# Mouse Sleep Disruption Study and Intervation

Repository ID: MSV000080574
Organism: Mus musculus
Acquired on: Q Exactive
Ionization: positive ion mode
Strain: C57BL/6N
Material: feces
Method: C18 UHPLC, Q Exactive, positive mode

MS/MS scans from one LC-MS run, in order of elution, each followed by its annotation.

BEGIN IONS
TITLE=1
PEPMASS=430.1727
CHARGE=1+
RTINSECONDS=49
280.1171 100 C14H18NO5+ (loss of C5H10O5)
84.0808 81 C5H10N+
70.0654 80 C4H8N+
86.0965 50 C5H12N+
116.0705 39 C5H10NO2+
234.1121 38 C13H16NO3+ (loss of C6H12O7)
72.0812 32 C4H10N+
130.0860 23
187.1075 22
281.1180 20
262.1065 20 C14H16NO4+ (loss of C5H12O6)
110.0711 17
215.1392 9
84.0444 8 C4H6NO+
END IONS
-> Likely formula C19H27NO10 ([M+H]+, ion C19H28NO10+). Estimated probability 0.94.

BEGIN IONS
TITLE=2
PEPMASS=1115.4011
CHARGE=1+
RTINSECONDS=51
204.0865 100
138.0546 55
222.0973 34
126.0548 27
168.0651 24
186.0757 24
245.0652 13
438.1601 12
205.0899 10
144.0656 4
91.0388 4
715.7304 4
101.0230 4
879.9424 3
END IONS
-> No confident match or formula.

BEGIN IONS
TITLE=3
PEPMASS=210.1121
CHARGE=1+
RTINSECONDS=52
210.1122 100 C11H16NO3+ precursor
84.0808 45 C5H10N+ (loss of C6H6O3)
192.1017 41 C11H14NO2+ (loss of H2O)
148.1120 40 C10H14N+ (loss of CH2O3)
149.0599 22 C9H9O2+ (loss of C2H7NO)
70.0653 21 C4H8N+ (loss of C7H8O3)
110.0598 20 C6H8NO+ (loss of C5H8O2)
86.0965 18 C5H12N+ (loss of C6H4O3)
124.0755 14 C7H10NO+ (loss of C4H6O2)
105.0333 13 C7H5O+ (loss of C4H11NO2)
87.0439 10 C4H7O2+ (loss of C7H9NO)
164.1069 9 C10H14NO+ (loss of CH2O2)
120.0809 9
177.0544 9
END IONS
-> Ion formula C11H16NO3+; adduct and structure open. Estimated probability 0.99.
